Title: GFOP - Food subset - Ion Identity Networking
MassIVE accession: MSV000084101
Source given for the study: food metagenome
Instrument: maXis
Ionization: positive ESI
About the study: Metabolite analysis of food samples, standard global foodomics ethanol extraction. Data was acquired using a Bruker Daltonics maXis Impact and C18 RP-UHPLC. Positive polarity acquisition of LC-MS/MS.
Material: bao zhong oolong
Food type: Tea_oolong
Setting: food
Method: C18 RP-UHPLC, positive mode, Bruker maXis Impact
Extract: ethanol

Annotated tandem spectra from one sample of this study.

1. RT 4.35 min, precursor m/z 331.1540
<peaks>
  <pt mz="137.0601" height="999" assignment="C8H9O2+"/>
  <pt mz="151.0750" height="609" assignment="C9H11O2+"/>
  <pt mz="157.0635" height="225"/>
  <pt mz="161.0607" height="199" assignment="C10H9O2+"/>
  <pt mz="167.0865" height="154" assignment="C13H11+"/>
  <pt mz="189.0887" height="216"/>
  <pt mz="195.0805" height="327" assignment="C14H11O+"/>
  <pt mz="221.0615" height="184"/>
  <pt mz="221.0954" height="184" assignment="C16H13O+"/>
  <pt mz="223.0759" height="170"/>
  <pt mz="225.0907" height="327" assignment="C15H13O2+"/>
  <pt mz="227.1064" height="507" assignment="C15H15O2+"/>
  <pt mz="253.0854" height="368" assignment="C16H13O3+"/>
  <pt mz="253.1225" height="349" assignment="C17H17O2+"/>
  <pt mz="255.1011" height="265" assignment="C16H15O3+"/>
  <pt mz="267.1006" height="186"/>
  <pt mz="269.0802" height="169" assignment="C16H13O4+"/>
  <pt mz="285.1111" height="309"/>
</peaks>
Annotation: The ion is C19H23O5+.

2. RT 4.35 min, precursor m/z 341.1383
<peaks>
  <pt mz="133.0655" height="110" assignment="C9H9O+"/>
  <pt mz="137.0594" height="999" assignment="C8H9O2+"/>
  <pt mz="138.0633" height="90"/>
  <pt mz="161.0595" height="149" assignment="C10H9O2+"/>
  <pt mz="175.0755" height="238" assignment="C11H11O2+"/>
  <pt mz="187.0760" height="91" assignment="C12H11O2+"/>
  <pt mz="191.0844" height="168"/>
  <pt mz="199.0761" height="119" assignment="C13H11O2+"/>
  <pt mz="203.0843" height="182"/>
  <pt mz="219.0806" height="254" assignment="C16H11O+"/>
  <pt mz="220.0877" height="98"/>
  <pt mz="231.0807" height="187" assignment="C17H11O+"/>
  <pt mz="247.0741" height="102"/>
  <pt mz="248.0806" height="117"/>
  <pt mz="251.1064" height="436" assignment="C17H15O2+"/>
  <pt mz="263.1056" height="98"/>
  <pt mz="277.0869" height="120" assignment="C18H13O3+"/>
  <pt mz="279.1008" height="155" assignment="C18H15O3+"/>
</peaks>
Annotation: The ion is C20H21O5+.

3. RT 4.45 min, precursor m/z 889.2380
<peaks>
  <pt mz="85.0282" height="28"/>
  <pt mz="127.0396" height="29" assignment="C6H7O3+"/>
  <pt mz="129.0542" height="56" assignment="C6H9O3+"/>
  <pt mz="147.0441" height="999" assignment="C9H7O2+"/>
  <pt mz="148.0473" height="85"/>
  <pt mz="165.0547" height="87" assignment="C9H9O3+"/>
  <pt mz="261.0768" height="23" assignment="C14H13O5+"/>
  <pt mz="279.0863" height="46" assignment="C14H15O6+"/>
  <pt mz="291.0865" height="143" assignment="C15H15O6+"/>
  <pt mz="292.0902" height="24"/>
  <pt mz="303.0497" height="448" assignment="C15H11O7+"/>
  <pt mz="304.0528" height="62"/>
  <pt mz="309.0972" height="507" assignment="C15H17O7+"/>
  <pt mz="310.0995" height="98"/>
  <pt mz="441.1388" height="27" assignment="C20H25O11+"/>
</peaks>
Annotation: Neutral formula C41H44O22 ([M+H]+); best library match camelliquercetiside C, SMILES CC1OC(OCC2OC(Oc3c(-c4ccc(O)c(O)c4)oc4cc(O)cc(O)c4c3=O)C(OC(=O)C=Cc3ccc(O)cc3)C(OC3OCC(O)C(O)C3O)C2O)C(O)C(O)C1O. Isomers are not excluded. Class: Phenylpropanoids and polyketides > Flavonoids.

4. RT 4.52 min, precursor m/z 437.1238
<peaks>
  <pt mz="119.0516" height="79"/>
  <pt mz="123.0439" height="639" assignment="C7H7O2+"/>
  <pt mz="124.0493" height="81"/>
  <pt mz="139.0395" height="999" assignment="C7H7O3+"/>
  <pt mz="140.0423" height="46"/>
  <pt mz="147.0444" height="345" assignment="C9H7O2+"/>
  <pt mz="151.0372" height="110"/>
  <pt mz="191.0355" height="135"/>
  <pt mz="221.1885" height="47"/>
  <pt mz="243.0713" height="56"/>
  <pt mz="273.0714" height="54"/>
</peaks>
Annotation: C24H21O8+; most likely C24H20O8 as [M+H]+. No structure assigned. Class: Flavonoids.
Candidates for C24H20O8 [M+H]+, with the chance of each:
O=C(C=Cc1ccc(O)cc1)OC1Cc2c(O)cc(O)cc2OC1c1ccc(O)c(O)c1 (in silico) 0.20
not listed 0.80

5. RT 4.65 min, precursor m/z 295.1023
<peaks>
  <pt mz="69.0343" height="238" assignment="C4H5O+"/>
  <pt mz="71.0134" height="67" assignment="C3H3O2+"/>
  <pt mz="73.0295" height="284" assignment="C3H5O2+"/>
  <pt mz="85.0289" height="608" assignment="C4H5O2+"/>
  <pt mz="86.0331" height="54"/>
  <pt mz="87.0410" height="58"/>
  <pt mz="97.0291" height="999" assignment="C5H5O2+"/>
  <pt mz="98.0339" height="63"/>
  <pt mz="99.0445" height="82" assignment="C5H7O2+"/>
  <pt mz="103.0383" height="57" assignment="C4H7O3+"/>
  <pt mz="109.0305" height="141"/>
  <pt mz="115.0094" height="72"/>
  <pt mz="115.0384" height="816" assignment="C5H7O3+"/>
  <pt mz="127.0395" height="336" assignment="C6H7O3+"/>
  <pt mz="133.0500" height="390" assignment="C5H9O4+"/>
  <pt mz="145.0501" height="283" assignment="C6H9O4+"/>
  <pt mz="163.0603" height="80" assignment="C6H11O5+"/>
  <pt mz="211.0675" height="57"/>
</peaks>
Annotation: The ion is C11H19O9+.

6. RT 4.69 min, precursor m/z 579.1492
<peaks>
  <pt mz="119.0494" height="71" assignment="C8H7O+"/>
  <pt mz="139.0401" height="47" assignment="C7H7O3+"/>
  <pt mz="147.0435" height="999" assignment="C9H7O2+"/>
  <pt mz="148.0479" height="118"/>
  <pt mz="283.0639" height="85"/>
  <pt mz="295.0641" height="49"/>
  <pt mz="313.0714" height="716" assignment="C17H13O6+"/>
  <pt mz="314.0723" height="171"/>
  <pt mz="337.0704" height="65" assignment="C19H13O6+"/>
  <pt mz="379.0782" height="49"/>
  <pt mz="380.0880" height="29"/>
  <pt mz="397.0935" height="65" assignment="C21H17O8+"/>
  <pt mz="415.1042" height="137" assignment="C21H19O9+"/>
  <pt mz="416.1054" height="55"/>
  <pt mz="433.1125" height="116" assignment="C21H21O10+"/>
  <pt mz="434.1084" height="40"/>
  <pt mz="561.1354" height="32"/>
  <pt mz="579.1539" height="79" assignment="C30H27O12+ precursor"/>
</peaks>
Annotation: C30H27O12+; most likely C30H26O12 as [M+H]+. No structure assigned. Class: Flavonoids.
Candidates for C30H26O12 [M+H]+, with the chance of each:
Vitexin 2''-O-p-coumarate, O=C(C=Cc1ccc(O)cc1)OC1C(c2c(O)cc(O)c3c(=O)cc(-c4ccc(O)cc4)oc23)OC(CO)C(O)C1O 0.32
O=C(C=Cc1ccc(O)cc1)OCC1OC(c2c(O)cc(O)c3c(=O)cc(-c4ccc(O)cc4)oc23)C(O)C(O)C1O (in silico) 0.14
not listed 0.54

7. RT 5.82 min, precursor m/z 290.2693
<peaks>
  <pt mz="88.0761" height="67" assignment="C4H10NO+"/>
  <pt mz="105.0694" height="51" assignment="C8H9+"/>
  <pt mz="118.0893" height="84"/>
  <pt mz="242.2478" height="999" assignment="C15H32NO+"/>
  <pt mz="243.2510" height="143"/>
  <pt mz="272.2595" height="95" assignment="C16H34NO2+"/>
  <pt mz="290.2682" height="510" assignment="C16H36NO3+ precursor"/>
</peaks>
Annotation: C16H36NO3+; most likely C16H35NO3 as [M+H]+. No structure assigned. Class: Organonitrogen compounds.
Candidates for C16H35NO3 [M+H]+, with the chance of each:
N,N-bis(2-hydroxyethyl)dodecan-1-amine oxide, CCCCCCCCCCCC[N+]([O-])(CCO)CCO 0.46
not listed 0.54

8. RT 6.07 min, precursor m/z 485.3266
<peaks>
  <pt mz="105.0689" height="83"/>
  <pt mz="119.0840" height="43"/>
  <pt mz="133.0997" height="67"/>
  <pt mz="137.0965" height="119" assignment="C9H13O+"/>
  <pt mz="163.1473" height="59"/>
  <pt mz="173.1345" height="186"/>
  <pt mz="175.1478" height="999" assignment="C13H19+"/>
  <pt mz="176.1534" height="149"/>
  <pt mz="177.1637" height="50" assignment="C13H21+"/>
  <pt mz="187.1496" height="83"/>
  <pt mz="191.1427" height="82" assignment="C13H19O+"/>
  <pt mz="201.1283" height="51" assignment="C14H17O+"/>
  <pt mz="205.1605" height="42"/>
  <pt mz="219.1361" height="79"/>
  <pt mz="233.1541" height="353" assignment="C15H21O2+"/>
  <pt mz="234.1561" height="69"/>
  <pt mz="467.3111" height="45"/>
  <pt mz="485.3266" height="84" assignment="C30H45O5+ precursor"/>
</peaks>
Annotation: The ion is C30H45O5+. Another ion of the same compound would help confirm this.

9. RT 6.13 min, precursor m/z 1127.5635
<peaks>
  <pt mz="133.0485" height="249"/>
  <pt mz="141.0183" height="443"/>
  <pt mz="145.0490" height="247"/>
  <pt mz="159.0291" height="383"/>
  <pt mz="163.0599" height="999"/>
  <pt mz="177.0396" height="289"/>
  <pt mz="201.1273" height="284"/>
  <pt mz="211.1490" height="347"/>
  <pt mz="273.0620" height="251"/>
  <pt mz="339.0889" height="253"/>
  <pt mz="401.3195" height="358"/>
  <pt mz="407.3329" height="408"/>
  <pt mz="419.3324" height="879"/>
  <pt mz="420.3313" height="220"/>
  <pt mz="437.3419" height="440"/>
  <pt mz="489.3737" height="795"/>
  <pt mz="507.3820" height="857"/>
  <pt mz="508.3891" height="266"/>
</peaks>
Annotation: Unassigned.

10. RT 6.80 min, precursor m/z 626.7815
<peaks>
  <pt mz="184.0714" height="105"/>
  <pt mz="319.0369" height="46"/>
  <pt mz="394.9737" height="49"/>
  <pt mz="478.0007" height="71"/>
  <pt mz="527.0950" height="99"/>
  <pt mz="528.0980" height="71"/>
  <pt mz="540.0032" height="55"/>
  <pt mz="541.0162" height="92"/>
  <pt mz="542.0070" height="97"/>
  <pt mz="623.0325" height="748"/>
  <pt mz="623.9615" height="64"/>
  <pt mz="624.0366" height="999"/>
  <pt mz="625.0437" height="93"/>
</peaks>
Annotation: No annotation.

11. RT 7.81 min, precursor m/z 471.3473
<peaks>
  <pt mz="105.0707" height="51" assignment="C8H9+"/>
  <pt mz="119.0853" height="37"/>
  <pt mz="123.0806" height="180" assignment="C8H11O+"/>
  <pt mz="133.0996" height="28"/>
  <pt mz="147.1173" height="76" assignment="C11H15+"/>
  <pt mz="163.1491" height="30"/>
  <pt mz="173.1328" height="201" assignment="C13H17+"/>
  <pt mz="174.1367" height="40"/>
  <pt mz="175.1488" height="999" assignment="C13H19+"/>
  <pt mz="176.1520" height="151"/>
  <pt mz="191.1422" height="35"/>
  <pt mz="201.1272" height="39"/>
  <pt mz="201.1634" height="123" assignment="C15H21+"/>
  <pt mz="219.1397" height="86"/>
  <pt mz="219.1747" height="586" assignment="C15H23O+"/>
  <pt mz="220.1777" height="79"/>
  <pt mz="237.1483" height="28"/>
  <pt mz="471.3467" height="123" assignment="C30H47O4+ precursor"/>
</peaks>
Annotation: The ion is C30H47O4+. Class: Prenol lipids.

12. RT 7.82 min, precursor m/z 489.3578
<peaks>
  <pt mz="95.0872" height="34"/>
  <pt mz="121.1017" height="46" assignment="C9H13+"/>
  <pt mz="123.0813" height="230" assignment="C8H11O+"/>
  <pt mz="135.0810" height="47" assignment="C9H11O+"/>
  <pt mz="147.1182" height="102"/>
  <pt mz="161.1329" height="36"/>
  <pt mz="173.1327" height="98" assignment="C13H17+"/>
  <pt mz="201.1638" height="184" assignment="C15H21+"/>
  <pt mz="219.1747" height="999" assignment="C15H23O+"/>
  <pt mz="220.1785" height="166"/>
  <pt mz="271.2053" height="45" assignment="C19H27O+"/>
  <pt mz="339.2688" height="47" assignment="C24H35O+"/>
  <pt mz="407.3313" height="111" assignment="C29H43O+"/>
  <pt mz="425.3426" height="193" assignment="C29H45O2+"/>
  <pt mz="426.3449" height="73"/>
  <pt mz="435.3242" height="71" assignment="C30H43O2+"/>
  <pt mz="453.3376" height="118" assignment="C30H45O3+"/>
  <pt mz="454.3363" height="63"/>
</peaks>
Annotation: The ion is C30H49O5+.
Candidates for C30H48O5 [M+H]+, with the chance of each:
euscaphic acid, CC1CCC2(C(=O)O)CCC3(C)C(=CCC4C5(C)CC(O)C(O)C(C)(C)C5CCC43C)C2C1(C)O 0.16
CC(CC(O)C(C)(C)C(=O)O)C1=C2CC(O)C3C4(C)CCC(=O)C(C)(C)C4CCC3(C)C2(C)CC1 0.10
CC1(C)CCC2(C(=O)O)CCC3(C)C4(C)CCC5C(C)(C)C(O)CCC5(C)C4C(=O)CC3(O)C2C1 0.04
not listed 0.70

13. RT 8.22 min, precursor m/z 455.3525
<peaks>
  <pt mz="95.0871" height="45"/>
  <pt mz="123.0811" height="159" assignment="C8H11O+"/>
  <pt mz="124.0858" height="40"/>
  <pt mz="133.1013" height="59" assignment="C10H13+"/>
  <pt mz="139.0372" height="45"/>
  <pt mz="147.1175" height="70" assignment="C11H15+"/>
  <pt mz="151.1161" height="37"/>
  <pt mz="159.1182" height="41"/>
  <pt mz="173.1334" height="62" assignment="C13H17+"/>
  <pt mz="175.1483" height="999" assignment="C13H19+"/>
  <pt mz="176.1519" height="110"/>
  <pt mz="177.1306" height="64"/>
  <pt mz="177.1599" height="35"/>
  <pt mz="201.1619" height="66"/>
  <pt mz="203.1423" height="58" assignment="C14H19O+"/>
  <pt mz="219.1736" height="453" assignment="C15H23O+"/>
  <pt mz="220.1784" height="58"/>
  <pt mz="455.3517" height="68" assignment="C30H47O3+ precursor"/>
</peaks>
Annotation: The ion is C30H47O3+.

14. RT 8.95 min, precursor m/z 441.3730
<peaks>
  <pt mz="95.0865" height="80" assignment="C7H11+"/>
  <pt mz="119.0863" height="67" assignment="C9H11+"/>
  <pt mz="123.0812" height="335" assignment="C8H11O+"/>
  <pt mz="133.1013" height="97" assignment="C10H13+"/>
  <pt mz="135.0800" height="72" assignment="C9H11O+"/>
  <pt mz="135.1180" height="271"/>
  <pt mz="147.1175" height="225" assignment="C11H15+"/>
  <pt mz="163.1472" height="74"/>
  <pt mz="173.1331" height="80" assignment="C13H17+"/>
  <pt mz="189.1640" height="554" assignment="C14H21+"/>
  <pt mz="190.1674" height="78"/>
  <pt mz="201.1637" height="272" assignment="C15H21+"/>
  <pt mz="207.1750" height="805" assignment="C14H23O+"/>
  <pt mz="208.1769" height="130"/>
  <pt mz="219.1747" height="999" assignment="C15H23O+"/>
  <pt mz="220.1782" height="192"/>
  <pt mz="301.2491" height="85"/>
  <pt mz="441.3737" height="582" assignment="C30H49O2+ precursor"/>
</peaks>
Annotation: The ion is C30H49O2+.

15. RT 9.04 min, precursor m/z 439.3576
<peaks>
  <pt mz="81.0713" height="71"/>
  <pt mz="95.0861" height="224" assignment="C7H11+"/>
  <pt mz="107.0847" height="81" assignment="C8H11+"/>
  <pt mz="109.1011" height="79" assignment="C8H13+"/>
  <pt mz="133.1024" height="89"/>
  <pt mz="135.1176" height="112" assignment="C10H15+"/>
  <pt mz="137.1328" height="700" assignment="C10H17+"/>
  <pt mz="138.1359" height="56"/>
  <pt mz="147.1162" height="105" assignment="C11H15+"/>
  <pt mz="149.1342" height="137"/>
  <pt mz="219.1771" height="74"/>
  <pt mz="273.2245" height="75"/>
  <pt mz="297.2195" height="57"/>
  <pt mz="315.2305" height="87"/>
  <pt mz="403.3333" height="61"/>
  <pt mz="421.3482" height="233" assignment="C30H45O+"/>
  <pt mz="422.3480" height="97"/>
  <pt mz="439.3561" height="999" assignment="C30H47O2+ precursor"/>
</peaks>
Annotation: The ion is C30H47O2+.

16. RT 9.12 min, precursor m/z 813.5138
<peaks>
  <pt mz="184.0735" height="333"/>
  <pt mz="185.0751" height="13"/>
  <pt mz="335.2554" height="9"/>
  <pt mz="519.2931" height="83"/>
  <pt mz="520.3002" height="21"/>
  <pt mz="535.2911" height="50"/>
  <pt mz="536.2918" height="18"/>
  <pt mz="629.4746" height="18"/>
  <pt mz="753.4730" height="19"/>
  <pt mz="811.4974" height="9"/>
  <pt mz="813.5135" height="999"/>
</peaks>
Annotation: No annotation.

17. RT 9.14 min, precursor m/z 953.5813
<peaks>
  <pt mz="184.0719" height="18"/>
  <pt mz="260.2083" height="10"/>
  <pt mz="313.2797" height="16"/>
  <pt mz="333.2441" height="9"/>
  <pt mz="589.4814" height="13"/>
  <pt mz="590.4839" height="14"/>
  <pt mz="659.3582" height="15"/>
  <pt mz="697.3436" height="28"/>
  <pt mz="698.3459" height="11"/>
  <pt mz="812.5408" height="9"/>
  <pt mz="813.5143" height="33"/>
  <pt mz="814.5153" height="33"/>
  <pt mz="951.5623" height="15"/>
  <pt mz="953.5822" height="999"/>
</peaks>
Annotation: No confident match or formula.

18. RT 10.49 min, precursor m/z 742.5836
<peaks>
  <pt mz="233.2274" height="46" assignment="C17H29+"/>
  <pt mz="245.2250" height="37"/>
  <pt mz="250.2528" height="100" assignment="C17H32N+"/>
  <pt mz="262.2533" height="999" assignment="C18H32N+"/>
  <pt mz="263.2566" height="184"/>
  <pt mz="280.2650" height="145" assignment="C18H34NO+"/>
  <pt mz="281.2669" height="25"/>
  <pt mz="300.2889" height="50" assignment="C18H38NO2+"/>
  <pt mz="532.5090" height="57" assignment="C35H66NO2+"/>
  <pt mz="533.5125" height="22"/>
  <pt mz="544.5100" height="231" assignment="C36H66NO2+"/>
  <pt mz="545.5113" height="89"/>
  <pt mz="546.5248" height="59" assignment="C36H68NO2+"/>
  <pt mz="562.5207" height="196" assignment="C36H68NO3+"/>
  <pt mz="563.5264" height="71"/>
  <pt mz="564.5264" height="22"/>
  <pt mz="724.5714" height="79" assignment="C42H78NO8+"/>
  <pt mz="725.5750" height="38"/>
</peaks>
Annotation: C42H80NO9+; most likely C42H79NO9 as [M+H]+. No structure assigned. Class: Sphingolipids.

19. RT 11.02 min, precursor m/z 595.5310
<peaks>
  <pt mz="95.0860" height="48" assignment="C7H11+"/>
  <pt mz="97.1002" height="36"/>
  <pt mz="109.1011" height="43" assignment="C8H13+"/>
  <pt mz="121.1024" height="66"/>
  <pt mz="123.1166" height="64" assignment="C9H15+"/>
  <pt mz="135.1182" height="35"/>
  <pt mz="239.2355" height="89"/>
  <pt mz="247.2377" height="60"/>
  <pt mz="257.2475" height="90" assignment="C16H33O2+"/>
  <pt mz="265.2541" height="115"/>
  <pt mz="313.2732" height="999" assignment="C19H37O3+"/>
  <pt mz="314.2787" height="204"/>
  <pt mz="339.2905" height="964" assignment="C21H39O3+"/>
  <pt mz="340.2928" height="203"/>
  <pt mz="341.2976" height="47"/>
  <pt mz="577.5195" height="297" assignment="C37H69O4+"/>
  <pt mz="578.5223" height="163"/>
  <pt mz="595.5277" height="32" assignment="C37H71O5+ precursor"/>
</peaks>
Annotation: Tentative composition C37H71O5+.
